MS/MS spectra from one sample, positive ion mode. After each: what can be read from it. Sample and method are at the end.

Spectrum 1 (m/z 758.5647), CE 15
184.0734 100 C5H15NO4P+
758.5670 15 C42H81NO8P+ precursor
185.0767 7
125.0002 6 C2H6O4P+
Assignment: Lipid PC 34:2 (C42H80NO8P, [M+H]+); chains and positions are not fixed. Observed at 11.7 min.

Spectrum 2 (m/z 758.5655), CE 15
184.0734 100 C5H15NO4P+
758.5643 16 C42H81NO8P+ precursor
125.0004 8 C2H6O4P+
185.0766 7
186.0768 1
Assignment: Lipid PC 34:2 (C42H80NO8P, [M+H]+); chains and positions are not fixed. Observed at 11.9 min.

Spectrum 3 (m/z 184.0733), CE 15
125.0001 100 C2H6O4P+ (C3H9N lost)
184.0732 14 C5H15NO4P+ precursor
166.0612 6
104.1080 3
129.0682 2
153.0680 1
143.0858 1
Assignment: Composition C5H15NO4P+; not identified further. Observed at 12.5 min.

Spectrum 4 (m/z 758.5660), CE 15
184.0735 100 C5H15NO4P+
758.5654 15 C42H81NO8P+ precursor
125.0001 6 C2H6O4P+
185.0764 5
Assignment: Lipid PC 34:2 (C42H80NO8P, [M+H]+); chains and positions are not fixed. Observed at 12.8 min.

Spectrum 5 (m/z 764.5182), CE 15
623.4999 100
624.5036 47
625.5043 9
313.2724 5 C19H37O3+
625.5155 4
764.5192 3 C43H75NO8P+ precursor
131.0862 3
184.0734 2
117.0700 2
145.1012 2
105.0708 1
282.2813 1
385.2712 1
354.2709 1
354.2812 1
Assignment: phosphatidylethanolamine; PE 38:6; C43H74NO8P; [M+H]+. Only the total of carbons and double bonds is known. Observed at 12.9 min.

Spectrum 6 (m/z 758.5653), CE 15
184.0733 100 C5H15NO4P+
758.5654 15 C42H81NO8P+ precursor
125.0000 6 C2H6O4P+
185.0766 5
Assignment: Lipid PC 34:2 (C42H80NO8P, [M+H]+); chains and positions are not fixed. Observed at 13.1 min.

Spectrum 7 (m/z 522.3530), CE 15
184.0734 100 C5H15NO4P+
104.1071 21 C5H14NO+
522.3534 20 C26H53NO7P+ precursor
125.0000 15 C2H6O4P+
504.3415 9
185.0767 7
166.0641 4
337.2756 4
339.2863 3
337.2672 2
505.3434 1
338.2719 1
186.0763 1
Assignment: Level 3: LPC 18:1 | C26H52NO7P | [M+H]+. The chain is known only by its carbons and double bonds. Observed at 13.1 min.

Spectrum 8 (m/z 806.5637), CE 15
184.0732 100 C5H15NO4P+
806.5635 28 C46H81NO8P+ precursor
623.4981 9
125.0001 7 C2H6O4P+
185.0763 5
624.4991 3
747.4888 2
622.4900 2
601.5134 2
146.9822 2
748.4908 2
746.4792 2
747.4734 1
747.5020 1
622.4771 1
621.4791 1
Assignment: Fragments are those of a phosphatidylcholine. Mass fits PC 38:6, C46H80NO8P, as [M+H]+. Only the total of carbons and double bonds is known. Observed at 13.2 min.

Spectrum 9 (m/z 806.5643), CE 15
184.0735 100 C5H15NO4P+
806.5645 26 C46H81NO8P+ precursor
125.0002 6 C2H6O4P+
185.0766 5
623.4958 4
747.4868 3
622.4860 2
746.4775 1
624.5005 1
Assignment: Level 3: PC 38:6 | C46H80NO8P | [M+H]+. Observed at 13.4 min.

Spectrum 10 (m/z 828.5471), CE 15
828.5469 100 C46H80NNaO8P+ precursor
645.4824 80
769.4739 49 C43H71NaO8P+ (C3H9N lost)
646.4857 39
770.4775 24
623.4995 9
647.4896 9
771.4797 6
184.0731 6
146.9817 6 C2H5NaO4P+
624.5037 5
513.2358 2
331.0998 1
441.2363 1
514.2413 1
648.4893 1
625.5100 1
Assignment: Composition C46H80NNaO8P+; not identified further. Likely class: Glycerophospholipids. Observed at 13.4 min.

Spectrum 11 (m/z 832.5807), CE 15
184.0735 100 C5H15NO4P+
832.5795 25 C48H83NO8P+ precursor
125.0002 6 C2H6O4P+
649.5120 5
185.0765 5
648.4948 3
650.5163 2
773.4990 2
647.4899 2
772.4855 2
774.5065 1
Assignment: [M+H]+ of PC 40:7, C48H82NO8P (rule-based lipid annotation). Sum composition; the individual chains are not resolved. Observed at 13.6 min.

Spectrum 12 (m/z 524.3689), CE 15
184.0735 100 C5H15NO4P+
104.1074 18 C5H14NO+
524.3682 18 C26H55NO7P+ precursor
125.0001 14 C2H6O4P+
506.3581 8 C26H53NO6P+ (H2O lost)
185.0765 5
166.0627 4
341.3036 3
507.3612 2
Assignment: Level 3: LPC 18:0 | C26H54NO7P | [M+H]+. Observed at 13.6 min.

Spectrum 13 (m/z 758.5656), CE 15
184.0735 100 C5H15NO4P+
758.5658 15 C42H81NO8P+ precursor
125.0001 6 C2H6O4P+
185.0766 5
Assignment: Lipid PC 34:2 (C42H80NO8P, [M+H]+); chains and positions are not fixed. Observed at 13.6 min.

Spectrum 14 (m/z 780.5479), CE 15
780.5473 100 C42H80NNaO8P+ precursor
184.0733 61
597.4825 54
721.4741 40 C39H71NaO8P+ (C3H9N lost)
598.4852 22
722.4771 18
575.5007 16
146.9818 10 C2H5NaO4P+
576.5045 7
125.0002 4
599.4871 4
723.4809 3
465.2359 3 C23H39NaO6P+
185.0767 2
596.4703 1
577.5062 1
441.2367 1
466.2387 1
720.4631 1
Assignment: Composition C42H80NNaO8P+; not identified further. Likely class: Glycerophospholipids. Observed at 13.7 min.

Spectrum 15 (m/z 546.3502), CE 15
487.2776 100 C23H45NaO7P+ (C3H9N lost)
104.1072 34 C5H14NO+
184.0731 30
488.2810 29
546.3515 20 C26H54NNaO7P+ precursor
341.3033 19 C21H41O3+
146.9823 7 C2H5NaO4P+
342.3073 5
489.2827 5
532.3690 4
124.9994 4
382.1628 3
228.1006 2
405.1965 2
420.2208 2
530.2827 2
254.0808 2
464.2040 2
252.1365 2
462.2207 1
410.1590 1
238.1225 1
Assignment: Tentative: LPC 18:0 (C26H54NO7P, [M+Na]+). Compound class: lysophosphatidylcholine. Observed at 13.8 min.

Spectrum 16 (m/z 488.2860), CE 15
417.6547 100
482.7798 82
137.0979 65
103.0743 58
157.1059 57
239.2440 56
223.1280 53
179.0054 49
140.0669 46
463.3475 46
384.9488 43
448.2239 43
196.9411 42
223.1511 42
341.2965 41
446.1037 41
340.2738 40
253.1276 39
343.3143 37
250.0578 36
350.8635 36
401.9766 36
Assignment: Not annotated. Observed at 13.9 min.

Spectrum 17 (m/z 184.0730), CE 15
125.0002 100 C2H6O4P+ (C3H9N lost)
184.0728 10 C5H15NO4P+ precursor
125.0798 7
166.0625 7 C5H13NO3P+ (H2O lost)
157.0746 5
104.1087 4
166.0680 4
118.0770 4
164.1977 3
117.0705 3
145.1009 3
115.0536 2
101.0058 2
127.0060 2
147.0635 2
128.0542 2
132.0798 2
172.1252 2
142.0787 2
170.0726 2
152.0649 2
125.1524 1
Assignment: Composition C5H15NO4P+; not identified further. Possibly formed in the source. Observed at 13.9 min.

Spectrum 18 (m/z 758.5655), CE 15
184.0734 100 C5H15NO4P+
758.5649 14 C42H81NO8P+ precursor
125.0001 6 C2H6O4P+
185.0762 5
Assignment: Lipid PC 34:2 (C42H80NO8P, [M+H]+); chains and positions are not fixed. Observed at 13.9 min.

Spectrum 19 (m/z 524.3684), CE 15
184.0731 100 C5H15NO4P+
104.1074 22 C5H14NO+
524.3685 18 C26H55NO7P+ precursor
124.9997 13 C2H6O4P+
506.3561 7
185.0775 5
166.0631 3
341.3029 3
507.3637 2
186.0784 1
Assignment: Lipid: LPC 18:0 (C26H54NO7P, [M+H]+). Branching and the place of the chain on the backbone are not determined. Observed at 14.0 min.

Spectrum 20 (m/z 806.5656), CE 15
184.0735 100 C5H15NO4P+
806.5656 19 C46H81NO8P+ precursor
125.0002 5 C2H6O4P+
185.0765 4
184.1295 2
Assignment: Likely formula C46H80NO8P ([M+H]+, ion C46H81NO8P+). Likely class: Glycerophospholipids. Observed at 14.0 min.

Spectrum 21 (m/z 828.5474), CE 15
828.5472 100 C46H80NNaO8P+ precursor
645.4822 97
769.4746 54 C43H71NaO8P+ (C3H9N lost)
646.4860 44
770.4772 28 C42H70NNaO8P+ (C4H10 lost)
184.0732 12
647.4901 11
623.5000 10
146.9817 7 C2H5NaO4P+
771.4806 6
624.5028 5
513.2344 3
441.2359 2
772.4877 1
625.5085 1
648.4984 1
514.2368 1
Assignment: Composition C46H80NNaO8P+; not identified further. Likely class: Glycerophospholipids. Observed at 14.0 min.

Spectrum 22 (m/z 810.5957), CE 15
184.0734 100 C5H15NO4P+
810.5958 17 C46H85NO8P+ precursor
185.0762 8
125.0001 7 C2H6O4P+
186.0782 2
629.4368 2
Assignment: Lipid: PC 38:4 (C46H84NO8P, [M+H]+). Sum composition; the individual chains are not resolved. Observed at 14.0 min.

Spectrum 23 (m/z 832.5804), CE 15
184.0735 100 C5H15NO4P+
832.5803 27 C48H83NO8P+ precursor
125.0000 6 C2H6O4P+
185.0766 5
649.5126 4
773.5036 2
650.5161 2
774.5091 1
Assignment: Lipid: PC 40:7 (C48H82NO8P, [M+H]+). Observed at 14.1 min.

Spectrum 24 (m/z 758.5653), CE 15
184.0735 100 C5H15NO4P+
758.5659 13 C42H81NO8P+ precursor
125.0001 6 C2H6O4P+
185.0766 6
283.2623 2
Assignment: Lipid PC 34:2 (C42H80NO8P, [M+H]+); chains and positions are not fixed. Observed at 14.2 min.

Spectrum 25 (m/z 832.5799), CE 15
184.0733 100 C5H15NO4P+
832.5799 24 C48H83NO8P+ precursor
125.0000 6 C2H6O4P+
185.0762 5
649.5119 5
773.5034 2
650.5119 1
774.5114 1
650.5245 1
Assignment: Level 3: PC 40:7 | C48H82NO8P | [M+H]+. Observed at 14.5 min.

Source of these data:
Acquired on: Waters SYNAPT G2-S
